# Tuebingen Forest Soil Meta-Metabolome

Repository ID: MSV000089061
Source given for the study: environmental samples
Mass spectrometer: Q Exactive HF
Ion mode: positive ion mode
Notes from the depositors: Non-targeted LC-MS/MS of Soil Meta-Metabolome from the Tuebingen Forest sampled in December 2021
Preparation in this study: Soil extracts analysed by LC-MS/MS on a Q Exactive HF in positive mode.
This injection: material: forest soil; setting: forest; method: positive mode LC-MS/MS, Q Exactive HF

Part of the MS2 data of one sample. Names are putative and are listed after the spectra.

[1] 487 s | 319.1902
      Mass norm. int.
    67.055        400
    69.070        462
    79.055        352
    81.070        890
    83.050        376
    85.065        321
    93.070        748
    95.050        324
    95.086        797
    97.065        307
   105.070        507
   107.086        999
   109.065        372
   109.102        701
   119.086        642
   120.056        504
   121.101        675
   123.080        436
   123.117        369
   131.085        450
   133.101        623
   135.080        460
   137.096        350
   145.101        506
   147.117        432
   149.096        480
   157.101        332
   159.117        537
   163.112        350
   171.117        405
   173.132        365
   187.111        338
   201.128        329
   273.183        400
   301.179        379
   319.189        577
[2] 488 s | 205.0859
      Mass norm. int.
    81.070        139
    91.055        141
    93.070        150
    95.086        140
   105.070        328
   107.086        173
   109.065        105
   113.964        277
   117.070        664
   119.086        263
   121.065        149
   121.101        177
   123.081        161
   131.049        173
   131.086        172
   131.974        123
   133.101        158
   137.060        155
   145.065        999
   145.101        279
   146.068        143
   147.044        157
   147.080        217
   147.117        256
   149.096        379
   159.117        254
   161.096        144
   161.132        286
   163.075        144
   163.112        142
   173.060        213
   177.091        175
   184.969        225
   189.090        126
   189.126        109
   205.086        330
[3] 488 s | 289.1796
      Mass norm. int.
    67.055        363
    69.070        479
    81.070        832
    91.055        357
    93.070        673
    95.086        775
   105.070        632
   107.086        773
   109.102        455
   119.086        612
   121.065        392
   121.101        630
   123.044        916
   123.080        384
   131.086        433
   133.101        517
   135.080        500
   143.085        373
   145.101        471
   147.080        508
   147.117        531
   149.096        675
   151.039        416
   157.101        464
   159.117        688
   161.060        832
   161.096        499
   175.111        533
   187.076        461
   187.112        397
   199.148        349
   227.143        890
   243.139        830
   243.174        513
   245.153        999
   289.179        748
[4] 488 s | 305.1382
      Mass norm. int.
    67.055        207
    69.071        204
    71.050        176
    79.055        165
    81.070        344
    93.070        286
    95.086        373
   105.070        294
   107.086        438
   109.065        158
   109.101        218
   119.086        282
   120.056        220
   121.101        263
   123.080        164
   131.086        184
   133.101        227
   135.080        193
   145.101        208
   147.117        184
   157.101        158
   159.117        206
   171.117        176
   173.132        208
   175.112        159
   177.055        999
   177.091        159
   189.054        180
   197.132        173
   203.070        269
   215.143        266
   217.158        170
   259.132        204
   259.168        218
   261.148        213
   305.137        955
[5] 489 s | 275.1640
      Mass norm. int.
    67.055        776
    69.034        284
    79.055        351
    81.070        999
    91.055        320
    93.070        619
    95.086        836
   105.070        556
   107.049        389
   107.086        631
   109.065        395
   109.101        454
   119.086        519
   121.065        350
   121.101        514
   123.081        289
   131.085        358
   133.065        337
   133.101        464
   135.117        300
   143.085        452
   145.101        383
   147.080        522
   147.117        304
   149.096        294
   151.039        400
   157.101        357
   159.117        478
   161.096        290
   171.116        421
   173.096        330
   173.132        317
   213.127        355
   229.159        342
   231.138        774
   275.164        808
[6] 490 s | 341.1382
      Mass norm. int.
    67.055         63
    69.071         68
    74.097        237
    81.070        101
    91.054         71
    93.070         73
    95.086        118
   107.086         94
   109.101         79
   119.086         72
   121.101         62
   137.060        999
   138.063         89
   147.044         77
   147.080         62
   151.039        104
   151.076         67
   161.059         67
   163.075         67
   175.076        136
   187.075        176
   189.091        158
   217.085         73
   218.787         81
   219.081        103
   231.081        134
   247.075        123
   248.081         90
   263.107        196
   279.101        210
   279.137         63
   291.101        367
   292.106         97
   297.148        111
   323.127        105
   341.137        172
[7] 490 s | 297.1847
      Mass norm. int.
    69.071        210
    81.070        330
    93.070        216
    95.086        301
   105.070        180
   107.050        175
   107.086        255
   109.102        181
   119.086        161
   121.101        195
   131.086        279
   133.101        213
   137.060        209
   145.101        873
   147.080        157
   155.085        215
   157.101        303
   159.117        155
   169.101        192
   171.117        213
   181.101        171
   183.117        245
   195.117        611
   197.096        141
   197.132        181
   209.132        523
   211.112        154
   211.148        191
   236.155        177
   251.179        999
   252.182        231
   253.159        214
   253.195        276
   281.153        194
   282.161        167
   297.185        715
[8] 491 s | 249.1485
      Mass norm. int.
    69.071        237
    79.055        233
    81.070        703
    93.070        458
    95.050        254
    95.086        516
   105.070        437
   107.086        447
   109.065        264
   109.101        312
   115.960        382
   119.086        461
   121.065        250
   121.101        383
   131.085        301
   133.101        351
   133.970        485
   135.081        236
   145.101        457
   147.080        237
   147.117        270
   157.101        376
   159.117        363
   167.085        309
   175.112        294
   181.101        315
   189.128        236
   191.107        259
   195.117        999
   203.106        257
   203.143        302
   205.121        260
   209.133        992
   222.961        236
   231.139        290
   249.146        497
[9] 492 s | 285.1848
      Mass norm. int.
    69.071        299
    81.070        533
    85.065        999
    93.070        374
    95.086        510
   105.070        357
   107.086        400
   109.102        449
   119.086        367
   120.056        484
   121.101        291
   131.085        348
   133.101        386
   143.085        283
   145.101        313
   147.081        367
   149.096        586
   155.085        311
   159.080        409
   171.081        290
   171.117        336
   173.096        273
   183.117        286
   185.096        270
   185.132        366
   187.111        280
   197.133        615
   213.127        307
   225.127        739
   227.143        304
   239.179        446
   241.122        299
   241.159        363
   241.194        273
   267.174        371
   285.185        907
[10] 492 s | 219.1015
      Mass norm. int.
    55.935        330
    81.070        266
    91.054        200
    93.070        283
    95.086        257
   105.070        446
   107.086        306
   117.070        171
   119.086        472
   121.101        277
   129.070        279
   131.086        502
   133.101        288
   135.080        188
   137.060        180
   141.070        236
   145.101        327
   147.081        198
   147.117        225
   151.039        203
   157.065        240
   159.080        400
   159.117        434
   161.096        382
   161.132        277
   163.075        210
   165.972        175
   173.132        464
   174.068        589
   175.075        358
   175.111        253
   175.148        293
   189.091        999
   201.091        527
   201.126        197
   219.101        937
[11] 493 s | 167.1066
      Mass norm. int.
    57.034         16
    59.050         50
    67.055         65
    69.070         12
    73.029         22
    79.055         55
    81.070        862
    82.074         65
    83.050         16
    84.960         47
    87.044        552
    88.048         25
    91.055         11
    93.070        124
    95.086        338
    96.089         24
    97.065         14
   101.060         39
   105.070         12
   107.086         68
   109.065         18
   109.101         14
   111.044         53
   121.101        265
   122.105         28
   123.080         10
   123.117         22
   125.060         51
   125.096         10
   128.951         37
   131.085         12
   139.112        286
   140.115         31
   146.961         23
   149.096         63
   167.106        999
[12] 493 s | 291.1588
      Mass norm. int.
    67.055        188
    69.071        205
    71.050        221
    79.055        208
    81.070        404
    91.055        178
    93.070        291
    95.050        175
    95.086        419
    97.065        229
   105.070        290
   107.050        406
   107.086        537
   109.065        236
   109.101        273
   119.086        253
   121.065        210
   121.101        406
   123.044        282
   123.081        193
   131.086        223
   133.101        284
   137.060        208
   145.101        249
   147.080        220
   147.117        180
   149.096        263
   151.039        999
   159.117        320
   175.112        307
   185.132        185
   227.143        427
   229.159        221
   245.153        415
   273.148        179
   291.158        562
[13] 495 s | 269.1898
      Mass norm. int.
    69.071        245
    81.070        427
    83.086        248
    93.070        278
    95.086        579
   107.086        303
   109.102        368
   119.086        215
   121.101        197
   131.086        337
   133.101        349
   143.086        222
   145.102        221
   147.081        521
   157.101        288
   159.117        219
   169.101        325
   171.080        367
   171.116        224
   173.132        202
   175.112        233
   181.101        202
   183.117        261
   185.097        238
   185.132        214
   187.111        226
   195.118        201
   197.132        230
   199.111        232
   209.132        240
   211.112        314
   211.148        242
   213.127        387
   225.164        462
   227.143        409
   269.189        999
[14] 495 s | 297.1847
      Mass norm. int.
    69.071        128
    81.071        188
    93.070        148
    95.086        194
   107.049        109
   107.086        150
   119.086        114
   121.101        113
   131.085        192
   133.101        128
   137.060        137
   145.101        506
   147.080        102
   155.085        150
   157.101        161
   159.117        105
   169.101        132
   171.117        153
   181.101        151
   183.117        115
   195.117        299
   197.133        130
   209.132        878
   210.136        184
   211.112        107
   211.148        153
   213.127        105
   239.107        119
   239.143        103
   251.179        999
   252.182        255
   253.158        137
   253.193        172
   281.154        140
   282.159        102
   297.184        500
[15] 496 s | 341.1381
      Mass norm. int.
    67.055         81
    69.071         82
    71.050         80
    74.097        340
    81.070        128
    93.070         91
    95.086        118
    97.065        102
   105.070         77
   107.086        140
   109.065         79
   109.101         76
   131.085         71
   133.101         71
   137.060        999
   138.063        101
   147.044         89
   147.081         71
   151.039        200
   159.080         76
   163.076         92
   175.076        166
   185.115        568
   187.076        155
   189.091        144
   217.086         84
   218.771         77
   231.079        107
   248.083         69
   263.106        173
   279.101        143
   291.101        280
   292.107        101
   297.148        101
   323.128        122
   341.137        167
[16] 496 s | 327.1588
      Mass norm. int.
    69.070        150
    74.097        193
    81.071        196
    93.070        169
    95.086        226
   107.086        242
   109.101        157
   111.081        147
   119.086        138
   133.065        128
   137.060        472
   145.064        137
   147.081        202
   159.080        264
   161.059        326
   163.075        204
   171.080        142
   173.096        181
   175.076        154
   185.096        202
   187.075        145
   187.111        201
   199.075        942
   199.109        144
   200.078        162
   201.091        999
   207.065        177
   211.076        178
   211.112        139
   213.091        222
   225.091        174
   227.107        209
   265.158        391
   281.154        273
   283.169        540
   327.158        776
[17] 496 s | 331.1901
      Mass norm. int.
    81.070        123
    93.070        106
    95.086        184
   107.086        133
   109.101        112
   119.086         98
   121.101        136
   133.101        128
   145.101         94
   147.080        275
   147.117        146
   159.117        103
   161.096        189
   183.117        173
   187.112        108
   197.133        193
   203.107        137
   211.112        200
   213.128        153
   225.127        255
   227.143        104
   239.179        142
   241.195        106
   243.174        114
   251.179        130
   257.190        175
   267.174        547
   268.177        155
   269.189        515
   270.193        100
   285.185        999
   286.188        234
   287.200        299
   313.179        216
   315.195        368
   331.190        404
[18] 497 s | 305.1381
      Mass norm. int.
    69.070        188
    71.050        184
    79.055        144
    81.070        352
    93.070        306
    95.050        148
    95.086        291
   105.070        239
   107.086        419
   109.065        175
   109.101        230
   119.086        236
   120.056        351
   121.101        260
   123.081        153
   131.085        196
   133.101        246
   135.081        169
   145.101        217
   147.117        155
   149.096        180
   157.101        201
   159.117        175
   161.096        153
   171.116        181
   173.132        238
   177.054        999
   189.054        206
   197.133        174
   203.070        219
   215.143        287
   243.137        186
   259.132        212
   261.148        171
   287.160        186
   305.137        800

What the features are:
1 (319.1902): Ion formula C19H27O4+; adduct and structure open.
Peak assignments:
  67.055 C5H7+
  69.070 C5H9+
  79.055 C6H7+
  81.070 C6H9+
  83.050 C5H7O+
  85.065 C5H9O+
  93.070 C7H9+
  95.050 C6H7O+
  95.086 C7H11+
  97.065 C6H9O+
  105.070 C8H9+
  107.086 C8H11+
  109.065 C7H9O+
  109.102 C8H13+
  119.086 C9H11+
  123.117 C9H15+
  137.096 C9H13O+
  147.117 C11H15+
  157.101 C12H13+
  163.112 C11H15O+
  171.117 C13H15+
  173.132 C13H17+
  201.128 C14H17O+
  319.189 C19H27O4+ precursor
2 (205.0859): Ion formula C12H13O3+; adduct and structure open.
Peak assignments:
  81.070 C6H9+
  91.055 C7H7+
  93.070 C7H9+
  105.070 C8H9+
  107.086 C8H11+
  109.065 C7H9O+
  117.070 C9H9+
  119.086 C9H11+
  121.065 C8H9O+
  131.049 C9H7O+
  137.060 C8H9O2+
  145.065 C10H9O+
  147.044 C9H7O2+
  161.096 C11H13O+
  163.075 C10H11O2+
  173.060 C11H9O2+
  177.091 C11H13O2+
  205.086 C12H13O3+ precursor
3 (289.1796): Ion formula C18H25O3+; adduct and structure open. Confidence 1.00.
Peak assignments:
  67.055 C5H7+
  69.070 C5H9+
  81.070 C6H9+
  91.055 C7H7+
  93.070 C7H9+
  95.086 C7H11+
  105.070 C8H9+
  107.086 C8H11+
  109.102 C8H13+
  119.086 C9H11+
  121.065 C8H9O+
  123.044 C7H7O2+
  143.085 C11H11+
  147.117 C11H15+
  151.039 C8H7O3+
  157.101 C12H13+
  161.060 C10H9O2+
  161.096 C11H13O+
  175.111 C12H15O+
  187.076 C12H11O2+
  187.112 C13H15O+
  227.143 C16H19O+
  243.139 C16H19O2+
  245.153 C16H21O2+
  289.179 C18H25O3+ precursor
4 (305.1382): Ion formula C17H21O5+; adduct and structure open.
Peak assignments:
  67.055 C5H7+
  69.071 C5H9+
  71.050 C4H7O+
  79.055 C6H7+
  81.070 C6H9+
  93.070 C7H9+
  95.086 C7H11+
  105.070 C8H9+
  107.086 C8H11+
  109.065 C7H9O+
  109.101 C8H13+
  119.086 C9H11+
  147.117 C11H15+
  157.101 C12H13+
  171.117 C13H15+
  173.132 C13H17+
  175.112 C12H15O+
  177.055 C10H9O3+
  177.091 C11H13O2+
  189.054 C11H9O3+
  197.132 C15H17+
  203.070 C12H11O3+
  215.143 C15H19O+
  217.158 C15H21O+
  305.137 C17H21O5+ precursor
5 (275.1640): Ion formula C17H23O3+; adduct and structure open. Confidence 0.98.
Peak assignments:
  67.055 C5H7+
  69.034 C4H5O+
  79.055 C6H7+
  81.070 C6H9+
  91.055 C7H7+
  93.070 C7H9+
  95.086 C7H11+
  105.070 C8H9+
  107.049 C7H7O+
  107.086 C8H11+
  109.065 C7H9O+
  109.101 C8H13+
  119.086 C9H11+
  121.065 C8H9O+
  133.065 C9H9O+
  135.117 C10H15+
  143.085 C11H11+
  147.117 C11H15+
  151.039 C8H7O3+
  157.101 C12H13+
  161.096 C11H13O+
  171.116 C13H15+
  173.096 C12H13O+
  173.132 C13H17+
  213.127 C15H17O+
  229.159 C16H21O+
  231.138 C15H19O2+
  275.164 C17H23O3+ precursor
6 (341.1382): Ion formula C20H21O5+; adduct and structure open.
Peak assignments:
  67.055 C5H7+
  69.071 C5H9+
  81.070 C6H9+
  91.054 C7H7+
  93.070 C7H9+
  95.086 C7H11+
  107.086 C8H11+
  109.101 C8H13+
  119.086 C9H11+
  137.060 C8H9O2+
  147.044 C9H7O2+
  151.039 C8H7O3+
  151.076 C9H11O2+
  161.059 C10H9O2+
  163.075 C10H11O2+
  175.076 C11H11O2+
  187.075 C12H11O2+
  189.091 C12H13O2+
  219.081 C16H11O+
  231.081 C17H11O+
  247.075 C17H11O2+
  263.107 C18H15O2+
  323.127 C20H19O4+
  341.137 C20H21O5+ precursor
Chance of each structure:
  pinoresinol, COc1cc(C2OCC3C(c4ccc(O)c(OC)c4)OCC23)ccc1O as [M+H-H2O]+: 0.23
  COc1cc(C2OCC3C(c4ccc5c(c4)CO5)OCC23)ccc1O as [M+H]+: 0.03
  none of these: 0.74
7 (297.1847): Ion formula C20H25O2+; adduct and structure open.
Peak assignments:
  69.071 C5H9+
  81.070 C6H9+
  93.070 C7H9+
  95.086 C7H11+
  105.070 C8H9+
  107.050 C7H7O+
  107.086 C8H11+
  109.102 C8H13+
  119.086 C9H11+
  137.060 C8H9O2+
  155.085 C12H11+
  157.101 C12H13+
  169.101 C13H13+
  171.117 C13H15+
  181.101 C14H13+
  183.117 C14H15+
  195.117 C15H15+
  197.096 C14H13O+
  197.132 C15H17+
  209.132 C16H17+
  211.112 C15H15O+
  211.148 C16H19+
  251.179 C19H23+
  253.159 C18H21O+
  297.185 C20H25O2+ precursor
8 (249.1485): Ion formula C15H21O3+; adduct and structure open.
Peak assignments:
  69.071 C5H9+
  79.055 C6H7+
  81.070 C6H9+
  93.070 C7H9+
  95.050 C6H7O+
  95.086 C7H11+
  105.070 C8H9+
  107.086 C8H11+
  109.065 C7H9O+
  109.101 C8H13+
  119.086 C9H11+
  121.065 C8H9O+
  147.117 C11H15+
  157.101 C12H13+
  167.085 C13H11+
  175.112 C12H15O+
  181.101 C14H13+
  189.128 C13H17O+
  191.107 C12H15O2+
  195.117 C15H15+
  203.106 C13H15O2+
  231.139 C15H19O2+
9 (285.1848): Ion formula C19H25O2+; adduct and structure open. Confidence 1.00.
Peak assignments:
  69.071 C5H9+
  81.070 C6H9+
  85.065 C5H9O+
  93.070 C7H9+
  95.086 C7H11+
  105.070 C8H9+
  107.086 C8H11+
  109.102 C8H13+
  119.086 C9H11+
  143.085 C11H11+
  155.085 C12H11+
  159.080 C11H11O+
  171.081 C12H11O+
  171.117 C13H15+
  173.096 C12H13O+
  183.117 C14H15+
  185.096 C13H13O+
  185.132 C14H17+
  187.111 C13H15O+
  197.133 C15H17+
  213.127 C15H17O+
  225.127 C16H17O+
  227.143 C16H19O+
  239.179 C18H23+
  241.122 C16H17O2+
  241.159 C17H21O+
  285.185 C19H25O2+ precursor
10 (219.1015): Ion formula C13H15O3+; adduct and structure open.
Peak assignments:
  81.070 C6H9+
  91.054 C7H7+
  93.070 C7H9+
  95.086 C7H11+
  105.070 C8H9+
  107.086 C8H11+
  117.070 C9H9+
  119.086 C9H11+
  129.070 C10H9+
  137.060 C8H9O2+
  141.070 C11H9+
  147.117 C11H15+
  151.039 C8H7O3+
  157.065 C11H9O+
  159.080 C11H11O+
  161.096 C11H13O+
  163.075 C10H11O2+
  174.068 C11H10O2+•
  175.075 C11H11O2+
  189.091 C12H13O2+
  201.091 C13H13O2+
  219.101 C13H15O3+ precursor
11 (167.1066): Ion formula C10H15O2+; adduct and structure open.
Peak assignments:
  59.050 C3H7O+
  67.055 C5H7+
  79.055 C6H7+
  81.070 C6H9+
  87.044 C4H7O2+
  93.070 C7H9+
  95.086 C7H11+
  101.060 C5H9O2+
  107.086 C8H11+
  111.044 C6H7O2+
  125.060 C7H9O2+
  139.112 C9H15O+
  167.106 C10H15O2+ precursor
12 (291.1588): Ion formula C17H23O4+; adduct and structure open.
Peak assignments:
  67.055 C5H7+
  69.071 C5H9+
  71.050 C4H7O+
  79.055 C6H7+
  81.070 C6H9+
  91.055 C7H7+
  93.070 C7H9+
  95.050 C6H7O+
  95.086 C7H11+
  97.065 C6H9O+
  105.070 C8H9+
  107.050 C7H7O+
  107.086 C8H11+
  109.065 C7H9O+
  109.101 C8H13+
  119.086 C9H11+
  121.065 C8H9O+
  123.044 C7H7O2+
  137.060 C8H9O2+
  147.117 C11H15+
  151.039 C8H7O3+
  175.112 C12H15O+
  185.132 C14H17+
  227.143 C16H19O+
  229.159 C16H21O+
  273.148 C17H21O3+
  291.158 C17H23O4+ precursor
13 (269.1898): Ion formula C19H25O+; adduct and structure open. Confidence 0.99.
Peak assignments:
  69.071 C5H9+
  81.070 C6H9+
  83.086 C6H11+
  93.070 C7H9+
  95.086 C7H11+
  107.086 C8H11+
  109.102 C8H13+
  119.086 C9H11+
  143.086 C11H11+
  157.101 C12H13+
  169.101 C13H13+
  171.080 C12H11O+
  173.132 C13H17+
  175.112 C12H15O+
  181.101 C14H13+
  183.117 C14H15+
  185.097 C13H13O+
  185.132 C14H17+
  187.111 C13H15O+
  195.118 C15H15+
  197.132 C15H17+
  199.111 C14H15O+
  209.132 C16H17+
  211.112 C15H15O+
  211.148 C16H19+
  213.127 C15H17O+
  225.164 C17H21+
  227.143 C16H19O+
  269.189 C19H25O+ precursor
14 (297.1847): Ion formula C20H25O2+; adduct and structure open. Confidence 1.00.
Peak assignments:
  69.071 C5H9+
  81.071 C6H9+
  93.070 C7H9+
  95.086 C7H11+
  107.049 C7H7O+
  107.086 C8H11+
  119.086 C9H11+
  137.060 C8H9O2+
  155.085 C12H11+
  157.101 C12H13+
  169.101 C13H13+
  171.117 C13H15+
  181.101 C14H13+
  183.117 C14H15+
  195.117 C15H15+
  197.133 C15H17+
  209.132 C16H17+
  211.112 C15H15O+
  211.148 C16H19+
  213.127 C15H17O+
  239.107 C16H15O2+
  239.143 C17H19O+
  251.179 C19H23+
  281.154 C19H21O2+
  297.184 C20H25O2+ precursor
15 (341.1381): Ion formula C20H21O5+; adduct and structure open.
Peak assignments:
  67.055 C5H7+
  69.071 C5H9+
  71.050 C4H7O+
  81.070 C6H9+
  93.070 C7H9+
  95.086 C7H11+
  97.065 C6H9O+
  105.070 C8H9+
  107.086 C8H11+
  109.065 C7H9O+
  109.101 C8H13+
  137.060 C8H9O2+
  147.044 C9H7O2+
  151.039 C8H7O3+
  159.080 C11H11O+
  163.076 C10H11O2+
  175.076 C11H11O2+
  187.076 C12H11O2+
  189.091 C12H13O2+
  217.086 C13H13O3+
  297.148 C19H21O3+
  323.128 C20H19O4+
  341.137 C20H21O5+ precursor
Chance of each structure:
  pinoresinol, COc1cc(C2OCC3C(c4ccc(O)c(OC)c4)OCC23)ccc1O as [M+H-H2O]+: 0.23
  COc1cc(C2OCC3C(c4ccc5c(c4)CO5)OCC23)ccc1O as [M+H]+: 0.03
  none of these: 0.74
16 (327.1588): Ion formula C20H23O4+; adduct and structure open.
Peak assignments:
  69.070 C5H9+
  81.071 C6H9+
  93.070 C7H9+
  95.086 C7H11+
  107.086 C8H11+
  109.101 C8H13+
  111.081 C7H11O+
  119.086 C9H11+
  133.065 C9H9O+
  137.060 C8H9O2+
  145.064 C10H9O+
  159.080 C11H11O+
  161.059 C10H9O2+
  163.075 C10H11O2+
  171.080 C12H11O+
  173.096 C12H13O+
  175.076 C11H11O2+
  185.096 C13H13O+
  187.075 C12H11O2+
  187.111 C13H15O+
  199.075 C13H11O2+
  201.091 C13H13O2+
  207.065 C11H11O4+
  211.076 C14H11O2+
  211.112 C15H15O+
  213.091 C14H13O2+
  225.091 C15H13O2+
  227.107 C15H15O2+
  281.154 C19H21O2+
  327.158 C20H23O4+ precursor
17 (331.1901): Ion formula C20H27O4+; adduct and structure open.
Peak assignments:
  81.070 C6H9+
  93.070 C7H9+
  95.086 C7H11+
  107.086 C8H11+
  109.101 C8H13+
  119.086 C9H11+
  147.117 C11H15+
  161.096 C11H13O+
  183.117 C14H15+
  187.112 C13H15O+
  197.133 C15H17+
  203.107 C13H15O2+
  211.112 C15H15O+
  213.128 C15H17O+
  225.127 C16H17O+
  227.143 C16H19O+
  239.179 C18H23+
  241.195 C18H25+
  243.174 C17H23O+
  251.179 C19H23+
  285.185 C19H25O2+
  331.190 C20H27O4+ precursor
18 (305.1381): Ion formula C17H21O5+; adduct and structure open. Confidence 0.98.
Peak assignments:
  69.070 C5H9+
  71.050 C4H7O+
  79.055 C6H7+
  81.070 C6H9+
  93.070 C7H9+
  95.050 C6H7O+
  95.086 C7H11+
  105.070 C8H9+
  107.086 C8H11+
  109.065 C7H9O+
  109.101 C8H13+
  119.086 C9H11+
  147.117 C11H15+
  157.101 C12H13+
  161.096 C11H13O+
  173.132 C13H17+
  177.054 C10H9O3+
  189.054 C11H9O3+
  197.133 C15H17+
  203.070 C12H11O3+
  215.143 C15H19O+
  305.137 C17H21O5+ precursor
